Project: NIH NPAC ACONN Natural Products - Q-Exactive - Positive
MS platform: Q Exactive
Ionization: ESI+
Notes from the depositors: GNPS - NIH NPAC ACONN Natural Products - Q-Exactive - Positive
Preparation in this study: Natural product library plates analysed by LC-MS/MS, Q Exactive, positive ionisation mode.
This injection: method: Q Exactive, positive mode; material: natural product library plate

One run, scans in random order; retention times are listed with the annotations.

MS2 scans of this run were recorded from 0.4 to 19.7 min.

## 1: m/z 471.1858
55.055 (22) = C4H7+
81.034 (9) = C5H5O+
83.049 (100) = C5H7O+
85.028 (4) = C4H5O2+
97.029 (7) = C5H5O2+
101.060 (7) = C5H9O2+
109.028 (9) = C6H5O2+
127.039 (8) = C6H7O3+
227.092 (10) = C11H15O5+
Call: The ion is C22H31O11+. RT 9.5 min.

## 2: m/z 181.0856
91.054 (2) = C7H7+
107.049 (1) = C7H7O+
121.065 (1) = C8H9O+
123.044 (1) = C7H7O2+
136.052 (6) = C8H8O2+•
137.060 (4) = C8H9O2+
138.067 (3) = C8H10O2+•
148.052 (18) = C9H8O2+•
151.039 (2) = C8H7O3+
165.054 (2) = C9H9O3+
166.062 (28) = C9H10O3+•
181.086 (100) = C10H13O3+ (precursor)
Call: The ion is C10H13O3+. RT 10.8 min.
Possible structures for C10H14O4 [M+H-H2O]+ (probability): 3,4,5-Trimethoxybenzyl alcohol, COc1cc(CO)cc(OC)c1OC, p=13%; (2,3,4-trimethoxyphenyl)methanol, COc1ccc(CO)c(OC)c1OC, p=3%; other, p=84%

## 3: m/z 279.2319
55.055 (11) = C4H7+
67.055 (66) = C5H7+
69.034 (5) = C4H5O+
69.070 (15) = C5H9+
71.086 (5) = C5H11+
79.054 (14) = C6H7+
80.948 (11)
81.070 (100) = C6H9+
83.085 (8) = C6H11+
93.070 (17) = C7H9+
95.085 (78) = C7H11+
97.065 (6) = C6H9O+
97.101 (5) = C7H13+
107.086 (15) = C8H11+
109.101 (34) = C8H13+
119.085 (5) = C9H11+
121.101 (20) = C9H13+
123.080 (5) = C8H11O+
123.117 (19) = C9H15+
131.085 (5) = C10H11+
133.101 (5) = C10H13+
135.117 (14) = C10H15+
137.133 (19) = C10H17+
147.117 (7) = C11H15+
149.023 (5)
149.096 (7) = C10H13O+
149.132 (6) = C11H17+
161.133 (6) = C12H17+
163.111 (6) = C11H15O+
163.149 (5) = C12H19+
173.133 (14)
187.148 (5)
209.154 (6) = C13H21O2+
243.212 (6)
261.221 (17) = C18H29O+
279.232 (82) = C18H31O2+ (precursor)
Call: The ion is C18H31O2+. RT 9.7 min.

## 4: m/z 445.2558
113.970 (7)
146.967 (6)
182.222 (6)
259.963 (6)
278.010 (6)
286.068 (6)
325.213 (28) = C20H30NaO2+
385.235 (100) = C22H34NaO4+
445.257 (83) = C24H38NaO6+ (precursor)
Call: The ion is C24H38NaO6+. RT 10.8 min.

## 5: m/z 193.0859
55.018 (5) = C3H3O+
79.054 (18) = C6H7+
91.054 (7) = C7H7+
103.054 (13) = C8H7+
105.070 (100) = C8H9+
107.049 (6) = C7H7O+
115.054 (4) = C9H7+
118.041 (12) = C8H6O+•
132.057 (4)
133.065 (84) = C9H9O+
135.080 (12) = C9H11O+
137.060 (32) = C8H9O2+
148.052 (4)
150.068 (33) = C9H10O2+•
165.091 (76) = C10H13O2+
178.062 (4)
193.086 (59) = C11H13O3+ (precursor)
Call: Level 3: related to the [M+H-H2O]+ ion of 1-acetyl-2,4-dimethoxybenzene, COc1ccc(C(C)=O)c(OC)c1, with +CH2O (+30.0106 Da). That gives C11H13O3+. The formula is firmer than the structure. RT 10.7 min.

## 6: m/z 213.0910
54.004 (5)
84.960 (8)
88.076 (15)
90.880 (6)
135.056 (7)
145.043 (12)
148.969 (9)
152.061 (8)
153.070 (100) = C12H9+
155.086 (6) = C12H11+
167.086 (10) = C13H11+
170.073 (46) = C12H10O+•
181.065 (26) = C13H9O+
185.096 (58) = C13H13O+
195.129 (8)
198.067 (14) = C13H10O2+•
213.091 (75) = C14H13O2+ (precursor)
Call: The ion is C14H13O2+. RT 9.7 min.

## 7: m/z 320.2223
69.967 (2)
70.065 (30) = C4H8N+
81.070 (2) = C6H9+
95.085 (3) = C7H11+
96.081 (5) = C6H10N+
114.055 (3) = C5H8NO2+
139.039 (6) = C7H7O3+
153.055 (3) = C8H9O3+
167.069 (3)
180.065 (3) = C9H10NO3+
196.097 (10) = C10H14NO3+
208.097 (16) = C11H14NO3+
222.112 (16) = C12H16NO3+
236.128 (15) = C13H18NO3+
240.048 (2)
250.144 (7) = C14H20NO3+
264.159 (6) = C15H22NO3+
320.222 (100) = C19H30NO3+ (precursor)
Call: Ion formula probably C19H30NO3+. RT 10.4 min.

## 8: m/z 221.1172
57.070 (8) = C4H9+
90.977 (27)
147.044 (8) = C9H7O2+
165.056 (5)
175.075 (15) = C11H11O2+
189.091 (8) = C12H13O2+
190.099 (100) = C12H14O2+•
191.070 (11) = C11H11O3+
206.094 (34) = C12H14O3+•
221.117 (65) = C13H17O3+ (precursor)
Call: The ion is C13H17O3+. RT 10.8 min.

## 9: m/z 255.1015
103.054 (18) = C8H7+
131.049 (100) = C9H7O+
151.039 (53) = C8H7O3+
177.054 (8) = C10H9O3+
195.080 (7) = C14H11O+
213.091 (30) = C14H13O2+
223.075 (5) = C15H11O2+
237.091 (5) = C16H13O2+
255.101 (46) = C16H15O3+ (precursor)
Call: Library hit: COc1ccc2c(c1)C(=O)CC(c1ccccc1)O2; C16H14O3; [M+H]+. RT 9.6 min.

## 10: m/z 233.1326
91.054 (43) = C7H7+
105.070 (4) = C8H9+
117.070 (8) = C9H9+
129.070 (100) = C10H9+
155.085 (13) = C12H11+
205.101 (7) = C16H13+
233.132 (46) = C18H17+ (precursor)
Call: The ion is C18H17+. RT 10.4 min.

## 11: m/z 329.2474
67.055 (8) = C5H7+
69.070 (17) = C5H9+
81.070 (25) = C6H9+
91.054 (4) = C7H7+
93.070 (8) = C7H9+
95.085 (23) = C7H11+
105.070 (16) = C8H9+
107.085 (18) = C8H11+
109.101 (32) = C8H13+
119.086 (16) = C9H11+
121.101 (15) = C9H13+
123.117 (5) = C9H15+
131.086 (19) = C10H11+
133.101 (15) = C10H13+
135.117 (9) = C10H15+
143.085 (7) = C11H11+
145.101 (25) = C11H13+
147.117 (15) = C11H15+
149.133 (9) = C11H17+
157.101 (13) = C12H13+
159.117 (21) = C12H15+
161.132 (16) = C12H17+
171.117 (13) = C13H15+
173.133 (19) = C13H17+
175.148 (18) = C13H19+
185.133 (24) = C14H17+
187.148 (20) = C14H19+
199.149 (18) = C15H19+
201.164 (7) = C15H21+
213.164 (34) = C16H21+
227.179 (8) = C17H23+
241.194 (6) = C18H25+
269.227 (100) = C20H29+
329.248 (24) = C22H33O2+ (precursor)
Call: The ion is C22H33O2+. RT 10.7 min.

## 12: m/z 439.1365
238.996 (16)
254.018 (33) = C12H7NaO5+•
255.027 (10) = C12H8NaO5+
339.084 (100) = C17H16NaO6+
439.137 (12) = C22H24NaO8+ (precursor)
Call: Ion C22H24NaO8+, likely [M+Na]+ of C22H24O8; structure open. RT 9.9 min.
Possible structures for C22H24O8 [M+Na]+ (probability): CC=C(C)C(=O)OC(COc1c2occc2c(OC)c2ccc(=O)oc12)C(C)(C)O, p=19%; CC=C(C)C(=O)OC(C)(C)C(O)COc1c2occc2c(OC)c2ccc(=O)oc12 (in silico), p=4%; other, p=77%

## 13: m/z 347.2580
67.055 (9) = C5H7+
69.070 (29) = C5H9+
81.070 (33) = C6H9+
83.085 (8) = C6H11+
91.055 (10) = C7H7+
93.070 (20) = C7H9+
95.085 (25) = C7H11+
105.070 (55) = C8H9+
107.085 (23) = C8H11+
109.101 (33) = C8H13+
111.117 (34) = C8H15+
119.085 (24) = C9H11+
121.101 (16) = C9H13+
131.085 (21) = C10H11+
133.101 (31) = C10H13+
135.117 (29) = C10H15+
145.101 (23) = C11H13+
147.117 (24) = C11H15+
149.132 (10) = C11H17+
157.101 (11) = C12H13+
159.117 (32) = C12H15+
161.133 (91) = C12H17+
163.148 (7) = C12H19+
171.117 (8) = C13H15+
173.132 (14) = C13H17+
175.149 (17) = C13H19+
185.132 (17) = C14H17+
187.148 (18) = C14H19+
189.163 (10) = C14H21+
199.147 (24) = C15H19+
201.163 (9) = C15H21+
203.180 (8) = C15H23+
213.164 (34) = C16H21+
269.227 (100) = C20H29+
287.237 (28) = C20H31O+
347.258 (30) = C22H35O3+ (precursor)
Call: The ion is C22H35O3+. RT 10.7 min.

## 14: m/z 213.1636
53.034 (1)
55.055 (1) = C4H7+
69.070 (2) = C5H9+
79.054 (1) = C6H7+
81.070 (6) = C6H9+
84.960 (1)
88.076 (2)
91.054 (2) = C7H7+
93.070 (2) = C7H9+
95.085 (5) = C7H11+
105.070 (8) = C8H9+
107.085 (3) = C8H11+
109.101 (2) = C8H13+
117.070 (4) = C9H9+
119.085 (7) = C9H11+
121.101 (3) = C9H13+
129.048 (3)
129.070 (6) = C10H9+
131.085 (14) = C10H11+
133.101 (5) = C10H13+
143.086 (14) = C11H11+
145.042 (2)
145.101 (6) = C11H13+
148.968 (2)
157.101 (28) = C12H13+
171.117 (17) = C13H15+
181.107 (2)
185.132 (4) = C14H17+
213.164 (100) = C16H21+ (precursor)
Call: The ion is C16H21+. RT 10.7 min.

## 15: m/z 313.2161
71.050 (6) = C4H7O+
81.070 (5) = C6H9+
85.065 (17) = C5H9O+
93.070 (7) = C7H9+
105.070 (8) = C8H9+
107.086 (18) = C8H11+
109.065 (4) = C7H9O+
113.885 (4)
119.085 (5) = C9H11+
131.085 (6) = C10H11+
143.085 (9) = C11H11+
145.101 (8) = C11H13+
155.085 (7) = C12H11+
157.102 (23) = C12H13+
159.117 (9) = C12H15+
166.837 (4)
169.101 (8) = C13H13+
181.100 (8) = C14H13+
183.116 (8) = C14H15+
195.117 (15) = C15H15+
197.132 (10) = C15H17+
201.128 (9) = C14H17O+
209.132 (11) = C16H17+
211.148 (16) = C16H19+
221.133 (8)
225.164 (16) = C17H21+
229.159 (5) = C16H21O+
235.149 (5) = C18H19+
237.164 (8) = C18H21+
249.165 (5)
251.180 (16) = C19H23+
253.159 (13) = C18H21O+
277.195 (17) = C21H25+
295.175 (7)
295.206 (75) = C21H27O+
313.216 (100) = C21H29O2+ (precursor)
Call: The ion is C21H29O2+. RT 9.5 min.
Possible structures for C21H28O2 [M+H]+ (probability): Dydrogesterone, CC(=O)C1CCC2C3=CC=C4CC(=O)CCC4(C)C3CCC12C (in silico), p=12%; CC(=O)C1CCC2C3=CC=C4CCCCC4(C)C3=CC(O)C12C, p=7%; other, p=81%
